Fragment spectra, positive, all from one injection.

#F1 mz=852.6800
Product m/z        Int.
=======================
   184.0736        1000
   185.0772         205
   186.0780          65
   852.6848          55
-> [M+H]+ of PC O-42:4, C50H94NO7P (rule-based lipid annotation). Sum composition; the individual chains are not resolved. Observed at 23.0 min.
Fragment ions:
852.6848 C50H95NO7P+ precursor
184.0736 C5H15NO4P+

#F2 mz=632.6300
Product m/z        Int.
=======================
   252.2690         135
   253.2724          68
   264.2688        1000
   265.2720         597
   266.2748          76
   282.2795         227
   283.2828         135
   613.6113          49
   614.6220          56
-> C42H82NO2+; most likely C42H83NO3 as [M+H-H2O]+. No structure assigned. Observed at 24.5 min.
Fragment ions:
614.6220 C42H80NO+ loss of H2O
282.2795 C18H36NO+
264.2688 C18H34N+
252.2690 C17H34N+

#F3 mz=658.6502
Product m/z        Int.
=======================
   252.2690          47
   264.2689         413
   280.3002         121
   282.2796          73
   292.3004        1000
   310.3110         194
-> [M+H-H2O]+ of Cer 44:2;O2, C44H85NO3 (rule-based lipid annotation). Only the total of carbons and double bonds is known. Observed at 25.3 min.
Fragment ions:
310.3110 C20H40NO+
292.3004 C20H38N+
282.2796 C18H36NO+
280.3002 C19H38N+
264.2689 C18H34N+
252.2690 C17H34N+

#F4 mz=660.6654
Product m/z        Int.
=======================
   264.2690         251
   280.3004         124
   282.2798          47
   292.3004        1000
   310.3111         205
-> The ion is C44H86NO2+. Likely class: Sphingolipids. Observed at 26.0 min.
Fragment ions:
310.3111 C20H40NO+
292.3004 C20H38N+
282.2798 C18H36NO+
280.3004 C19H38N+
264.2690 C18H34N+

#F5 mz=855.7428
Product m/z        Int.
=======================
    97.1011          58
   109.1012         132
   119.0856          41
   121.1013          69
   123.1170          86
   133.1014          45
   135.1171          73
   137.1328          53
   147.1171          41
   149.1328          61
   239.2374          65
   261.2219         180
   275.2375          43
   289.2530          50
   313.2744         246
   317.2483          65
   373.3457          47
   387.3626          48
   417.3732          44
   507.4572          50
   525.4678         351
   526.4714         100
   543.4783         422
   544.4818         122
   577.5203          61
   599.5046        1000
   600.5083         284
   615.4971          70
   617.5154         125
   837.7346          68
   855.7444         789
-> C55H99O6+; most likely C55H98O6 as [M+H]+. No structure assigned. Observed at 27.4 min.
Fragment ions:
855.7444 C55H99O6+ precursor
837.7346 C55H97O5+ loss of H2O
617.5154 C39H69O5+
615.4971 C39H67O5+
599.5046 C39H67O4+
577.5203 C37H69O4+
543.4783 C36H63O3+
525.4678 C36H61O2+
507.4572 C36H59O+
417.3732 C28H49O2+
387.3626 C27H47O+
373.3457 C26H45O+
317.2483 C21H33O2+
313.2744 C19H37O3+
289.2530 C20H33O+
275.2375 C19H31O+
261.2219 C18H29O+
239.2374 C16H31O+
149.1328 C11H17+
147.1171 C11H15+
137.1328 C10H17+
135.1171 C10H15+
133.1014 C10H13+
123.1170 C9H15+
121.1013 C9H13+
119.0856 C9H11+
109.1012 C8H13+
97.1011 C7H13+

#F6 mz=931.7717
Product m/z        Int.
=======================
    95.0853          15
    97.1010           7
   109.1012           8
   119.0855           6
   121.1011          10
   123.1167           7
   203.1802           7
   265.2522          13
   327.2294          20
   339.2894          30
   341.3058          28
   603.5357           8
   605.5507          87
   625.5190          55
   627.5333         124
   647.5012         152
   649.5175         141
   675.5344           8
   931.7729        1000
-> C59H104NaO6+; most likely C59H104O6 as [M+Na]+. No structure assigned. Observed at 28.2 min.
Fragment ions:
931.7729 C59H104NaO6+ precursor
675.5344 C43H72NaO4+
647.5012 C41H68NaO4+
603.5357 C39H71O4+
341.3058 C21H41O3+
339.2894 C21H39O3+
327.2294 C20H32NaO2+
265.2522 C18H33O+
203.1802 C15H23+
123.1167 C9H15+
121.1011 C9H13+
119.0855 C9H11+
109.1012 C8H13+
97.1010 C7H13+
95.0853 C7H11+

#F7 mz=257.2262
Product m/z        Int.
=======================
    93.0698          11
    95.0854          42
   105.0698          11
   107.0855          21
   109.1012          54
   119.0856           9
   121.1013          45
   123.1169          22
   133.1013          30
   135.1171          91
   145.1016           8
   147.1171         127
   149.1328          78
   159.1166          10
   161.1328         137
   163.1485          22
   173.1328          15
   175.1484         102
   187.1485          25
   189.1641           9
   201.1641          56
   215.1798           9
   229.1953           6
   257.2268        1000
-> The ion is C19H29+. Likely class: Steroids and steroid derivatives. Observed at 28.6 min.
Fragment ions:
257.2268 C19H29+ precursor
229.1953 C17H25+ loss of C2H4
215.1798 C16H23+ loss of C3H6
201.1641 C15H21+ loss of C4H8
189.1641 C14H21+ loss of C5H8
187.1485 C14H19+ loss of C5H10
175.1484 C13H19+ loss of C6H10
173.1328 C13H17+ loss of C6H12
163.1485 C12H19+ loss of C7H10
161.1328 C12H17+ loss of C7H12
159.1166 C12H15+ loss of C7H14
149.1328 C11H17+
147.1171 C11H15+
145.1016 C11H13+
135.1171 C10H15+
133.1013 C10H13+
123.1169 C9H15+
121.1013 C9H13+
119.0856 C9H11+
109.1012 C8H13+
107.0855 C8H11+
105.0698 C8H9+
95.0854 C7H11+
93.0698 C7H9+

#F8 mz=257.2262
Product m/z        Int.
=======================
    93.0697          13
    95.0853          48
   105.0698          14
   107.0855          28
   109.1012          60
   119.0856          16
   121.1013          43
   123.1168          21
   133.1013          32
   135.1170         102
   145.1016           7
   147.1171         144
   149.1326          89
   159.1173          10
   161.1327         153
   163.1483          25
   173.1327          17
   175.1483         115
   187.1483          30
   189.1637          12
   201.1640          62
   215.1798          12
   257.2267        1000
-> The ion is C19H29+. Observed at 29.4 min.
Fragment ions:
257.2267 C19H29+ precursor
215.1798 C16H23+ loss of C3H6
201.1640 C15H21+ loss of C4H8
189.1637 C14H21+ loss of C5H8
187.1483 C14H19+ loss of C5H10
175.1483 C13H19+ loss of C6H10
173.1327 C13H17+ loss of C6H12
163.1483 C12H19+ loss of C7H10
161.1327 C12H17+ loss of C7H12
159.1173 C12H15+ loss of C7H14
149.1326 C11H17+
147.1171 C11H15+
145.1016 C11H13+
135.1170 C10H15+
133.1013 C10H13+
123.1168 C9H15+
121.1013 C9H13+
119.0856 C9H11+
109.1012 C8H13+
107.0855 C8H11+
105.0698 C8H9+
95.0853 C7H11+
93.0697 C7H9+

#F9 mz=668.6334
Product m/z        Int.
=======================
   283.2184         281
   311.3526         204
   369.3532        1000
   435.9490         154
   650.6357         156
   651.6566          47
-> cholesteryl ester; CE 18:1; C45H78O2; [M+NH4]+. Observed at 29.4 min.
Fragment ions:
369.3532 C27H45+

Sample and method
Sample origin: Homo sapiens
Acquired on: LTQ Velos ETD
Study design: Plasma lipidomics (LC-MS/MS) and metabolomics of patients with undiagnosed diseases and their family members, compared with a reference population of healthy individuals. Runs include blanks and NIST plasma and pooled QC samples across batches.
Material: blood plasma
Clinical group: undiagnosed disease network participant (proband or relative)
Method: LC-MS/MS lipidomics, positive mode
Dataset: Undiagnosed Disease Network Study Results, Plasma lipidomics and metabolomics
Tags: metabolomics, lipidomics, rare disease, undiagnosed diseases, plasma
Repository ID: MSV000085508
